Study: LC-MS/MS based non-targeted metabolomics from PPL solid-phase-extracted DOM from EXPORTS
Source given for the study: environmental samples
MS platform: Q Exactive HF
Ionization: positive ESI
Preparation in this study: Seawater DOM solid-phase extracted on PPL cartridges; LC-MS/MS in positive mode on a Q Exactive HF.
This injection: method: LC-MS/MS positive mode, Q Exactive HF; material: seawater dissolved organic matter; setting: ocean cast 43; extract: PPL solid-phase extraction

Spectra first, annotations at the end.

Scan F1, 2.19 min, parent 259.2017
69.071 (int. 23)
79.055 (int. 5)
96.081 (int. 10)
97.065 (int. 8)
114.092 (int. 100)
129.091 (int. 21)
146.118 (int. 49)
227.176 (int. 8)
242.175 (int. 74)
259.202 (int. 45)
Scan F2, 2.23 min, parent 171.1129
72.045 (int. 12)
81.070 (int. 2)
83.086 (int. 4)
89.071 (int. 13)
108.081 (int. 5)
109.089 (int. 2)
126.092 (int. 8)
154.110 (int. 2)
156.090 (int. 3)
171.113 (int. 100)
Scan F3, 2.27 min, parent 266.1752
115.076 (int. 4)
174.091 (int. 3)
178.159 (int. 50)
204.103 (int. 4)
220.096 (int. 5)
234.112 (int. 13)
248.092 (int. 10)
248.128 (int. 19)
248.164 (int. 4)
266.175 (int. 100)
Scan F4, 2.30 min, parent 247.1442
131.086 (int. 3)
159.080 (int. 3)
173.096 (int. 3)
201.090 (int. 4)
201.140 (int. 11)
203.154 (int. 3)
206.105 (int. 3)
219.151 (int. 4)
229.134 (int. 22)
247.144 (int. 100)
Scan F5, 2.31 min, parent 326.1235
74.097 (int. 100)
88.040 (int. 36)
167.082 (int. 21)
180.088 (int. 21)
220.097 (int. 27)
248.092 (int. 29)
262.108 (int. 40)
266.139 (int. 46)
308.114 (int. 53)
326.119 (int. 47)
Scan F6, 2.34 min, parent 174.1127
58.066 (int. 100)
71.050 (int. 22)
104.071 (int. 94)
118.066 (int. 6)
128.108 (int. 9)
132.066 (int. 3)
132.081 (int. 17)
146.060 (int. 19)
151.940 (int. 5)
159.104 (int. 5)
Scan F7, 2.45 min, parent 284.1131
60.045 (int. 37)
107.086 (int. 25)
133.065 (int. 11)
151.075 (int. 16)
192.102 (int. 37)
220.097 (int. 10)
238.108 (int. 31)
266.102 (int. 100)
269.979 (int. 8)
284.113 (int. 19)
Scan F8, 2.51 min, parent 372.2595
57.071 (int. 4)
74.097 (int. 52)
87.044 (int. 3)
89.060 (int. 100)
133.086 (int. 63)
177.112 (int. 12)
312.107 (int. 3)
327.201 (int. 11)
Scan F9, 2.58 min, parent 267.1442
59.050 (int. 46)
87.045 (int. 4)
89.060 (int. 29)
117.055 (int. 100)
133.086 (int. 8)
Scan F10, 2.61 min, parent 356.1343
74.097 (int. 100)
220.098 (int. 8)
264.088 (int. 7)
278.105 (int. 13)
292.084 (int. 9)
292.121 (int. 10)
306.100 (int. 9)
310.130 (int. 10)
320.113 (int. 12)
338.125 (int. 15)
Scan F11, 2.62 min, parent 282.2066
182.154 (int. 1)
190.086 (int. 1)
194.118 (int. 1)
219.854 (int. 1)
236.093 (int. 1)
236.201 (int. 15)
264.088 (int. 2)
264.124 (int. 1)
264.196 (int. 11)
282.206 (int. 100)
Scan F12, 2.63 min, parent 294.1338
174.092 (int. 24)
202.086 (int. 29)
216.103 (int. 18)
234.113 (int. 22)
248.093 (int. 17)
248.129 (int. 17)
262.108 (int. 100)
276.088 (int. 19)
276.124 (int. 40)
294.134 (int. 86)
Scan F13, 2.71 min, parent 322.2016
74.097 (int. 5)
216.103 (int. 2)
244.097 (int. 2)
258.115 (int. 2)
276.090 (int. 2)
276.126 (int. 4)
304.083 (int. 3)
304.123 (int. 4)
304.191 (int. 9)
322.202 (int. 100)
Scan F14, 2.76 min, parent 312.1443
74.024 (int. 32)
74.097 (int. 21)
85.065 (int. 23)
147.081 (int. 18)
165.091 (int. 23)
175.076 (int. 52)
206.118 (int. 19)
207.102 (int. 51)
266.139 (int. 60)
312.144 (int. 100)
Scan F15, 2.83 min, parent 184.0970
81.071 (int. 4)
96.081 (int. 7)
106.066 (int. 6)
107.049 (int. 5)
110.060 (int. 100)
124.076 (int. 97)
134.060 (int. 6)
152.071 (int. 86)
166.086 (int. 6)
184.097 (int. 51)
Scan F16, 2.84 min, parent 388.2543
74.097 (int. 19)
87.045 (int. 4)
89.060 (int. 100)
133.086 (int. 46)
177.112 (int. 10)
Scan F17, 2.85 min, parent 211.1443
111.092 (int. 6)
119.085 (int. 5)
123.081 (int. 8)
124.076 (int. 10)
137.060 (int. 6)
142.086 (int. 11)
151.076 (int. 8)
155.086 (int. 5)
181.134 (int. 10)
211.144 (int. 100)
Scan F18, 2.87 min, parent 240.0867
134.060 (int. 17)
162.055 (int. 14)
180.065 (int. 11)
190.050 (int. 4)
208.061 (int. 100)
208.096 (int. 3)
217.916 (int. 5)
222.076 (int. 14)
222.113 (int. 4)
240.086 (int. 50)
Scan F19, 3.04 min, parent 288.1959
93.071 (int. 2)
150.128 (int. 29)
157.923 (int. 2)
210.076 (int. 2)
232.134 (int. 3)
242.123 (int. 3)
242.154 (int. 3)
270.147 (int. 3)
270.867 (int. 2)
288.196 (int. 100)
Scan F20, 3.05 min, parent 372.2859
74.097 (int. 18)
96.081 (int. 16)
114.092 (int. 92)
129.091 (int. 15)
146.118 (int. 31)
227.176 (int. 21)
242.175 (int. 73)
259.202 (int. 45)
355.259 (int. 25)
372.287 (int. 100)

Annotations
F1 (259.2017): Likely formula C13H26N2O3 ([M+H]+, ion C13H27N2O3+).
Ranked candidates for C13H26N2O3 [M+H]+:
  methyl 6-(6-aminohexanoylamino)hexanoate, COC(=O)CCCCCNC(=O)CCCCCN (in silico): 0.14
  none of these: 0.86
Assigned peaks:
  m/z 69.071 C5H9+
  m/z 79.055 C6H7+
  m/z 96.081 C6H10N+
  m/z 97.065 C6H9O+
  m/z 114.092 C6H12NO+
  m/z 129.091 C7H13O2+
  m/z 146.118 C7H16NO2+
  m/z 227.176 C12H23N2O2+ (CH4O lost)
  m/z 242.175 C13H24NO3+ (NH3 lost)
  m/z 259.202 C13H27N2O3+ (precursor)
F2 (171.1129): Composition C8H15N2O2+; not identified further.
Assigned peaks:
  m/z 72.045 C3H6NO+ (C5H9NO lost)
  m/z 81.070 C6H9+ (C2H6N2O2 lost)
  m/z 83.086 C6H11+ (C2H4N2O2 lost)
  m/z 89.071 C3H9N2O+ (C5H6O lost)
  m/z 108.081 C7H10N+ (CH5NO2 lost)
  m/z 126.092 C7H12NO+ (CH3NO lost)
  m/z 171.113 C8H15N2O2+ (precursor)
F3 (266.1752): Composition C15H24NO3+; not identified further.
Assigned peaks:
  m/z 115.076 C6H11O2+
  m/z 178.159 C12H20N+ (C3H4O3 lost)
  m/z 204.103 C12H14NO2+ (C3H10O lost)
  m/z 266.175 C15H24NO3+ (precursor)
F4 (247.1442): Composition C14H19N2O2+; not identified further.
Assigned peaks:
  m/z 131.086 C10H11+
  m/z 159.080 C11H11O+ (C3H8N2O lost)
  m/z 173.096 C12H13O+ (C2H6N2O lost)
  m/z 201.140 C13H17N2+ (CH2O2 lost)
  m/z 203.154 C13H19N2+ (CO2 lost)
  m/z 206.105 C11H14N2O2+•
  m/z 219.151 C13H19N2O+ (CO lost)
  m/z 229.134 C14H17N2O+ (H2O lost)
  m/z 247.144 C14H19N2O2+ (precursor)
F5 (326.1235): Likely formula C15H19NO7 ([M+H]+, ion C15H20NO7+).
Assigned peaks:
  m/z 74.097 C4H12N+
  m/z 88.040 C3H6NO2+
  m/z 180.088 C6H14NO5+
  m/z 220.097 C12H14NO3+
  m/z 248.092 C13H14NO4+ (C2H6O3 lost)
  m/z 262.108 C14H16NO4+ (CH2O2 + H2O lost)
  m/z 308.114 C15H18NO6+ (H2O lost)
F6 (174.1127): Likely formula C8H15NO3 ([M+H]+, ion C8H16NO3+). Class: Carboxylic acids and derivatives.
Assigned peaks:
  m/z 58.066 C3H8N+
  m/z 71.050 C4H7O+
  m/z 104.071 C4H10NO2+ (C4H6O lost)
  m/z 128.108 C7H14NO+ (CH2O2 lost)
F7 (284.1131): Likely formula C13H17NO6 ([M+H]+, ion C13H18NO6+).
Assigned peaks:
  m/z 60.045 C2H6NO+
  m/z 107.086 C8H11+
  m/z 133.065 C9H9O+
  m/z 151.075 C9H11O2+
  m/z 192.102 C11H14NO2+ (C2H4O4 lost)
  m/z 220.097 C12H14NO3+ (CH2O2 + H2O lost)
  m/z 238.108 C12H16NO4+ (CH2O2 lost)
  m/z 266.102 C13H16NO5+ (H2O lost)
  m/z 284.113 C13H18NO6+ (precursor)
F8 (372.2595): Composition C16H38NO8+; not identified further. Class: Organooxygen compounds.
Assigned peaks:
  m/z 89.060 C4H9O2+
  m/z 133.086 C6H13O3+
  m/z 177.112 C8H17O4+
F9 (267.1442): Likely formula C11H22O7 ([M+H]+, ion C11H23O7+). Class: Carboxylic acids and derivatives.
Ranked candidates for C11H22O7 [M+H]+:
  COC(=O)COCCOCCOCCOCCO: 0.22
  none of these: 0.78
Assigned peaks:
  m/z 59.050 C3H7O+
  m/z 89.060 C4H9O2+
  m/z 117.055 C5H9O3+
  m/z 133.086 C6H13O3+
F10 (356.1343): Best ion formula, uncertain: C16H22NO8+.
Assigned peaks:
  m/z 74.097 C4H12N+
  m/z 220.098 C12H14NO3+
  m/z 264.088 C13H14NO5+ (C3H8O3 lost)
  m/z 292.084 C14H14NO6+ (C2H8O2 lost)
  m/z 310.130 C15H20NO6+ (CH2O2 lost)
  m/z 320.113 C16H18NO6+ (2 H2O lost)
  m/z 338.125 C16H20NO7+ (H2O lost)
F11 (282.2066): Composition C16H28NO3+; not identified further.
Assigned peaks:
  m/z 182.154 C11H20NO+
  m/z 194.118 C11H16NO2+ (C5H12O lost)
  m/z 236.201 C15H26NO+ (CH2O2 lost)
  m/z 264.196 C16H26NO2+ (H2O lost)
  m/z 282.206 C16H28NO3+ (precursor)
F12 (294.1338): Composition C15H20NO5+; not identified further.
Assigned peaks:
  m/z 174.092 C11H12NO+
  m/z 202.086 C12H12NO2+ (C3H8O3 lost)
  m/z 216.103 C13H14NO2+ (C2H6O3 lost)
  m/z 234.113 C13H16NO3+ (C2H4O2 lost)
  m/z 248.093 C13H14NO4+ (C2H6O lost)
  m/z 248.129 C14H18NO3+ (CH2O2 lost)
  m/z 262.108 C14H16NO4+ (CH4O lost)
  m/z 276.124 C15H18NO4+ (H2O lost)
  m/z 294.134 C15H20NO5+ (precursor)
F13 (322.2016): Composition C18H28NO4+; not identified further.
Assigned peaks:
  m/z 74.097 C4H12N+
  m/z 304.191 C18H26NO3+ (H2O lost)
  m/z 322.202 C18H28NO4+ (precursor)
F14 (312.1443): Likely formula C15H21NO6 ([M+H]+, ion C15H22NO6+).
Ranked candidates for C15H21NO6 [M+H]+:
  Domoic acid, CC(=CC=CC(C)C(=O)O)C1CNC(C(=O)O)C1CC(=O)O: 0.41
  none of these: 0.59
Assigned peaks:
  m/z 74.024 C2H4NO2+
  m/z 74.097 C4H12N+
  m/z 85.065 C5H9O+
  m/z 147.081 C10H11O+
  m/z 165.091 C10H13O2+
  m/z 175.076 C11H11O2+
  m/z 206.118 C12H16NO2+
  m/z 207.102 C12H15O3+
  m/z 266.139 C14H20NO4+ (CH2O2 lost)
  m/z 312.144 C15H22NO6+ (precursor)
F15 (184.0970): Likely formula C9H13NO3 ([M+H]+, ion C9H14NO3+).
Assigned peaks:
  m/z 81.071 C6H9+
  m/z 96.081 C6H10N+ (C3H4O3 lost)
  m/z 106.066 C7H8N+ (C2H6O3 lost)
  m/z 107.049 C7H7O+ (C2H7NO2 lost)
  m/z 110.060 C6H8NO+ (C3H6O2 lost)
  m/z 124.076 C7H10NO+ (C2H4O2 lost)
  m/z 134.060 C8H8NO+ (CH6O2 lost)
  m/z 152.071 C8H10NO2+ (CH4O lost)
  m/z 166.086 C9H12NO2+ (H2O lost)
  m/z 184.097 C9H14NO3+ (precursor)
F16 (388.2543): C16H34O9, seen as [M+NH4]+; assigned to Octaethylene glycol, OCCOCCOCCOCCOCCOCCOCCOCCO. Class: Organooxygen compounds.
Ranked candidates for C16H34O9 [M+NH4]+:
  Octaethylene glycol, OCCOCCOCCOCCOCCOCCOCCOCCO: 0.90
  none of these: 0.10
Assigned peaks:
  m/z 89.060 C4H9O2+ (piece *CCOCCO)
  m/z 133.086 C6H13O3+ (piece *CCOCCOCCO)
  m/z 177.112 C8H17O4+ (piece *CCOCCOCCOCCO)
F17 (211.1443): Composition C11H19N2O2+; not identified further.
Assigned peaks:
  m/z 111.092 C6H11N2+
  m/z 119.085 C9H11+ (C2H8N2O2 lost)
  m/z 123.081 C8H11O+ (C3H8N2O lost)
  m/z 124.076 C7H10NO+ (C4H9NO lost)
  m/z 137.060 C8H9O2+ (C3H10N2 lost)
  m/z 142.086 C7H12NO2+ (C4H7N lost)
  m/z 151.076 C9H11O2+ (C2H8N2 lost)
  m/z 181.134 C10H17N2O+ (CH2O lost)
  m/z 211.144 C11H19N2O2+ (precursor)
F18 (240.0867): Likely formula C11H13NO5 ([M+H]+, ion C11H14NO5+).
Assigned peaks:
  m/z 134.060 C8H8NO+
  m/z 162.055 C9H8NO2+ (C2H6O3 lost)
  m/z 208.061 C10H10NO4+ (CH4O lost)
  m/z 222.076 C11H12NO4+ (H2O lost)
  m/z 240.086 C11H14NO5+ (precursor)
F19 (288.1959): Composition C18H26NO2+; not identified further.
Assigned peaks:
  m/z 93.071 C7H9+
  m/z 150.128 C10H16N+
  m/z 232.134 C14H18NO2+ (C4H8 lost)
  m/z 288.196 C18H26NO2+ (precursor)
F20 (372.2859): Likely formula C19H37N3O4 ([M+H]+, ion C19H38N3O4+).
Ranked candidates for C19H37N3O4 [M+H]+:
  COC(=O)CCCCCNC(=O)CCCCCNC(=O)CCCCCN (in silico): 0.17
  none of these: 0.83
Assigned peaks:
  m/z 74.097 C4H12N+
  m/z 96.081 C6H10N+
  m/z 114.092 C6H12NO+
  m/z 129.091 C7H13O2+
  m/z 146.118 C7H16NO2+
  m/z 227.176 C12H23N2O2+
  m/z 242.175 C13H24NO3+
  m/z 259.202 C13H27N2O3+
  m/z 355.259 C19H35N2O4+ (NH3 lost)
  m/z 372.287 C19H38N3O4+ (precursor)
